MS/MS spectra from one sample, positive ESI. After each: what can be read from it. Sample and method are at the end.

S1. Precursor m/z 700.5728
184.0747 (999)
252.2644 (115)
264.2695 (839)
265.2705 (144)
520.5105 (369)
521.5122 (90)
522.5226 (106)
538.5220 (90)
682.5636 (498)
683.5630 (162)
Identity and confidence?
hexosylceramide; HexCer 18:1;O2/16:0; C40H77NO8; [M+H]+. Double-bond positions are not determined. RT 644 s.
Peak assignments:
m/z 522.5226 C34H68NO2+

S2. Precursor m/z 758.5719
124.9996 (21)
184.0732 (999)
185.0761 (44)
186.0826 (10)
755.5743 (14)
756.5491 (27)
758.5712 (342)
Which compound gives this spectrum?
PC 34:2, C42H80NO8P, [M+H]+; phosphatidylcholine by its class-specific fragments. RT 527 s.
Peak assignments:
m/z 758.5712 precursor
m/z 184.0732 C5H15NO4P+

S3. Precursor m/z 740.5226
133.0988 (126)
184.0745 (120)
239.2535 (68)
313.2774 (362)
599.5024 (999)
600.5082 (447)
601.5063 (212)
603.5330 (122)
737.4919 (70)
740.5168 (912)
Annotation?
The ion is C41H75NO8P+. Likely class: Glycerophospholipids. RT 686 s.
Peak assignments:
m/z 740.5168 precursor
m/z 603.5330 C39H71O4+
m/z 599.5024 C39H67O4+
m/z 184.0745 C12H10NO+

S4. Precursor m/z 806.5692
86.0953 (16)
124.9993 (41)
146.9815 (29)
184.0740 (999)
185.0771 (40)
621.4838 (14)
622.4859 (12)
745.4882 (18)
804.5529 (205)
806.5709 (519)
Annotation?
C46H81NO8P+; most likely C46H80NO8P as [M+H]+. No structure assigned. Likely class: Glycerophospholipids. RT 497 s.
Peak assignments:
m/z 806.5709 precursor
m/z 184.0740 C12H10NO+
m/z 124.9993 C2H6O4P+

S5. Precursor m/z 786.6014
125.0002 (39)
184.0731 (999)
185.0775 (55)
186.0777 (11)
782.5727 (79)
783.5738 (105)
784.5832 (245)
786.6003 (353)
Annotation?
[M+H]+ of PC 36:2, C44H84NO8P (rule-based lipid annotation). Only the total of carbons and double bonds is known. RT 594 s.
Peak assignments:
m/z 786.6003 precursor
m/z 184.0731 C5H15NO4P+

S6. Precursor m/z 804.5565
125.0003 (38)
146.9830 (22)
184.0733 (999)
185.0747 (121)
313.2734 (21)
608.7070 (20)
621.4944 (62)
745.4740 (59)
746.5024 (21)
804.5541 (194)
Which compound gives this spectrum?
[M+H]+ of PC 38:7, C46H78NO8P. RT 548 s.
Peak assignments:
m/z 804.5541 precursor
m/z 745.4740 C43H70O8P+
m/z 184.0733 C5H15NO4P+

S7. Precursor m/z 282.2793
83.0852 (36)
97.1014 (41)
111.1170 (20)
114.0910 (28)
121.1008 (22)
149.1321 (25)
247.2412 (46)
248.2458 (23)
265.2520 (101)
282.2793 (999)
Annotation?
The ion is C18H36NO+. Likely class: Fatty Acyls. RT 410 s.
Peak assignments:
m/z 282.2793 precursor
m/z 265.2520 C18H33O+
m/z 247.2412 C18H31+
m/z 149.1321 C11H17+
m/z 121.1008 C9H13+
m/z 114.0910 C6H12NO+
m/z 111.1170 C8H15+
m/z 97.1014 C7H13+
m/z 83.0852 C6H11+

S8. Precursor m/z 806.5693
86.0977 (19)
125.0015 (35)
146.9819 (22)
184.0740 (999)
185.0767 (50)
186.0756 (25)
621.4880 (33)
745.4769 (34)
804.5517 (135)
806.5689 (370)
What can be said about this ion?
C46H81NO8P+; most likely C46H80NO8P as [M+H]+. No structure assigned. Likely class: Glycerophospholipids. RT 544 s.
Peak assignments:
m/z 806.5689 precursor
m/z 184.0740 C12H10NO+

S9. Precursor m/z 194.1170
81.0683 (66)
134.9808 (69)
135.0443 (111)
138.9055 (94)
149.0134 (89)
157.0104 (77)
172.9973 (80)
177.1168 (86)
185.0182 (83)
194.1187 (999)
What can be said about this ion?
Unknown. RT 386 s.

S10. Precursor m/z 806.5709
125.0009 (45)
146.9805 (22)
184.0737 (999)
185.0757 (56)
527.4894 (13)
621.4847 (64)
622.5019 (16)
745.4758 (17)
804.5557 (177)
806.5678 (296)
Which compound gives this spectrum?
C46H81NO8P+; most likely C46H80NO8P as [M+H]+. No structure assigned. Likely class: Glycerophospholipids. RT 556 s.

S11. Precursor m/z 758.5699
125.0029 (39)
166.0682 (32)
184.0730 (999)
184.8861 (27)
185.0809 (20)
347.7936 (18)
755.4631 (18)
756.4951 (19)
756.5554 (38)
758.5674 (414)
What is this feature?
Lipid: PC 34:2 (C42H80NO8P, [M+H]+). RT 697 s.
Peak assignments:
m/z 758.5674 precursor
m/z 184.0730 C5H15NO4P+

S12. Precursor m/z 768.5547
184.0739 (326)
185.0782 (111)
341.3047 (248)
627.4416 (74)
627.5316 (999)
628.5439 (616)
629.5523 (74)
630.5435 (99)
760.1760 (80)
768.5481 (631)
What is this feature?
The ion is C43H79NO8P+. Likely class: Glycerophospholipids. RT 500 s.
Peak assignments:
m/z 768.5481 precursor
m/z 630.5435 C40H72NO4+
m/z 628.5439 C37H75NO4P+
m/z 627.5316 C41H71O4+
m/z 341.3047 C21H41O3+
m/z 184.0739 C12H10NO+

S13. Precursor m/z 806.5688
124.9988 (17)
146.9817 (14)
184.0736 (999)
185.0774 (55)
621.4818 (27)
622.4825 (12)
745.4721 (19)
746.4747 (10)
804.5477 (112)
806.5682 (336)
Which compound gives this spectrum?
Fragments are those of a phosphatidylcholine. Mass fits PC 38:6, C46H80NO8P, as [M+H]+. Only the total of carbons and double bonds is known. RT 512 s.
Peak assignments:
m/z 806.5682 precursor
m/z 184.0736 C5H15NO4P+

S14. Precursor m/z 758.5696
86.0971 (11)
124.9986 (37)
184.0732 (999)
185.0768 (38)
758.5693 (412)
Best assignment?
[M+H]+ of PC 34:2, C42H80NO8P. RT 535 s.
Peak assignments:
m/z 758.5693 precursor
m/z 184.0732 C5H15NO4P+

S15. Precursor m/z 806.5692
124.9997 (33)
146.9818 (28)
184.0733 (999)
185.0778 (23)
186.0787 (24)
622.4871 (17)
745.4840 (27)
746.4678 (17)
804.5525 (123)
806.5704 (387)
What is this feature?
C46H81NO8P+; most likely C46H80NO8P as [M+H]+. No structure assigned. Likely class: Glycerophospholipids. RT 546 s.
Peak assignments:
m/z 806.5704 precursor
m/z 184.0733 C5H15NO4P+

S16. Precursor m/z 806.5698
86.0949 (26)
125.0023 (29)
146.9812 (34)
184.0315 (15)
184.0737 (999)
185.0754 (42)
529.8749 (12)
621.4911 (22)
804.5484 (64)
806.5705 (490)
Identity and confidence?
C46H81NO8P+; most likely C46H80NO8P as [M+H]+. No structure assigned. Likely class: Glycerophospholipids. RT 415 s.

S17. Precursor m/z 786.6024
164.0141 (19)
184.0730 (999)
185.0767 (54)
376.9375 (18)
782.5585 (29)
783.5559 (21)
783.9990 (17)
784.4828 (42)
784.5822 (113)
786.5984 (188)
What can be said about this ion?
PC 36:2, C44H84NO8P, [M+H]+; phosphatidylcholine by its class-specific fragments. RT 694 s.
Peak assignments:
m/z 786.5984 precursor
m/z 184.0730 C5H15NO4P+

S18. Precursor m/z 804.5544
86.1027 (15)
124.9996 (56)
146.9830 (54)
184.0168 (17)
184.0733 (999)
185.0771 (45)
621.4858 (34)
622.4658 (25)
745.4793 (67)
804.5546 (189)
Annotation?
[M+H]+ of PC 38:7, C46H78NO8P. RT 543 s.
Peak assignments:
m/z 804.5546 precursor
m/z 745.4793 C43H70O8P+
m/z 184.0733 C5H15NO4P+
m/z 146.9830 C4H4O4P+
m/z 124.9996 C2H6O4P+

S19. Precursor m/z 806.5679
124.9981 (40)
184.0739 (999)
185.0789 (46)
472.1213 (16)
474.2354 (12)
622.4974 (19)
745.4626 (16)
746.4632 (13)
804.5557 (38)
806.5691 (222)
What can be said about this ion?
Lipid: PC 38:6 (C46H80NO8P, [M+H]+). Only the total of carbons and double bonds is known. RT 412 s.
Peak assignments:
m/z 806.5691 precursor
m/z 184.0739 C12H10NO+

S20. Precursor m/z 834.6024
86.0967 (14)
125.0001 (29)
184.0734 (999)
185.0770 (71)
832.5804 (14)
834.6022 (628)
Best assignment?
Fragments are those of a phosphatidylcholine. Mass fits PC 40:6, C48H84NO8P, as [M+H]+. Only the total of carbons and double bonds is known. RT 651 s.
Peak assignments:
m/z 834.6022 precursor
m/z 184.0734 C5H15NO4P+

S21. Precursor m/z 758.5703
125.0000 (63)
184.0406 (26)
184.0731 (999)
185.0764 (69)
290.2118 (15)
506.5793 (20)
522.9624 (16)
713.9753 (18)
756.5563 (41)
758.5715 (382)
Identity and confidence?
[M+H]+ of PC 34:2, C42H80NO8P (rule-based lipid annotation). Only the total of carbons and double bonds is known. RT 699 s.
Peak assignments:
m/z 758.5715 precursor
m/z 184.0731 C5H15NO4P+
m/z 125.0000 C2H6O4P+

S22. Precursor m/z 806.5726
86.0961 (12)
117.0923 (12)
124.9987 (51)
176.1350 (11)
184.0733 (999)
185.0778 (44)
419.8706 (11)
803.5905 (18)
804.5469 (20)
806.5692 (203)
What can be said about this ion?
[M+H]+ of PC 38:6, C46H80NO8P (rule-based lipid annotation). RT 739 s.
Peak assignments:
m/z 806.5692 precursor
m/z 184.0733 C5H15NO4P+
m/z 124.9987 C2H6O4P+

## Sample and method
Sample origin: Mus musculus
Acquired on: Bruker impact HD (Q-TOF)
Time: embryonic day 15.5
Title: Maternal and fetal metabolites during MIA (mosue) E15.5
Keywords: pregnancy, microbiome, fetomaternal, E15.5
